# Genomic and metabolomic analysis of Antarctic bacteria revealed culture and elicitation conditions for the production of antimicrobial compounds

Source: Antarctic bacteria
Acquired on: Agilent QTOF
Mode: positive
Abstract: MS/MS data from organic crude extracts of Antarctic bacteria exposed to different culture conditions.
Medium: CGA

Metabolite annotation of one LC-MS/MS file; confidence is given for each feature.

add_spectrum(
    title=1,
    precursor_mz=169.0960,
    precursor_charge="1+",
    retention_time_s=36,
    msms=[(54.0328, 36, "C3H4N+"), (56.9433, 15), (57.0464, 43), (63.0200, 10), (68.0485, 98, "C4H6N+"), (70.0651, 100, "C4H8N+ (loss of C4H5NO2)")]
)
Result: Ion C8H13N2O2+, likely [M+H]+ of C8H12N2O2; structure open.

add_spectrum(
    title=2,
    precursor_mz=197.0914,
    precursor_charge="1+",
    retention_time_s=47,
    msms=[(51.0206, 13), (53.0403, 7), (55.9323, 9), (56.0508, 5, "C3H6N+"), (58.0640, 21, "C3H8N+"), (68.0489, 100, "C4H6N+"), (86.0602, 9, "C4H8NO+"), (96.0011, 4)]
)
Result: Ion formula C9H13N2O3+; adduct and structure open.
Chance of each structure for C9H12N2O3 [M+H]+: C=CCN1C(=O)N2CCCC2(O)C1=O 0.06 | C=CCN1C(=O)C2CC(O)CN2C1=O (in silico) 0.04 | CC=C1NC(=O)C2CC(O)CN2C1=O (in silico) 0.03 | other 0.87

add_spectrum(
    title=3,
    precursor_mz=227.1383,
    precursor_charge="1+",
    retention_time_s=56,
    msms=[(57.0704, 7, "C4H9+"), (58.0650, 11, "C3H8N+"), (59.0650, 7), (68.0493, 100, "C4H6N+"), (69.0587, 9), (81.0552, 6), (85.0494, 8), (86.0577, 15), (92.0497, 9, "C6H6N+"), (95.0557, 5)]
)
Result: Ion C11H19N2O3+, likely [M+H]+ of C11H18N2O3; structure open.
Chance of each structure for C11H18N2O3 [M+H]+: cyclo(L-Leu-L-4-Hyp), CC(C)CC1NC(=O)C2CC(O)CN2C1=O 0.08 | CC(C)CC1NC(=O)C2C(O)CCN2C1=O 0.03 | other 0.89

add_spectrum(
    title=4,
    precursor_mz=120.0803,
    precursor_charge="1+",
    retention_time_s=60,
    msms=[(50.0027, 73, "C3N+ (loss of C5H10)"), (51.0108, 100), (53.9265, 8), (55.9201, 13), (60.9932, 21), (62.0001, 10), (63.0050, 9), (64.0162, 3), (65.0215, 3), (73.9985, 12)]
)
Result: Ion formula C8H10N+; adduct and structure open. May be an in-source fragment.

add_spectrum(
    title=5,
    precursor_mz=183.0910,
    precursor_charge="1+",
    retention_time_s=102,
    msms=[(51.0238, 24, "C4H3+"), (63.0223, 100, "C5H3+"), (65.0389, 39, "C5H5+"), (75.0209, 31), (77.0386, 46, "C6H5+"), (80.0485, 34, "C5H6N+"), (89.0386, 45, "C7H5+ (loss of C5H6N2)"), (101.0334, 28), (127.0548, 34, "C10H7+ (loss of C2H4N2)"), (128.0552, 25)]
)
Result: Ion C12H11N2+, likely [M+H]+ of C12H10N2; structure open.
Chance of each structure for C12H10N2 [M+H]+: 5,10-dihydrophenazine, c1ccc2c(c1)Nc1ccccc1N2 0.19 | 9H-carbazol-3-amine, Nc1ccc2[nH]c3ccccc3c2c1 0.04 | other 0.77
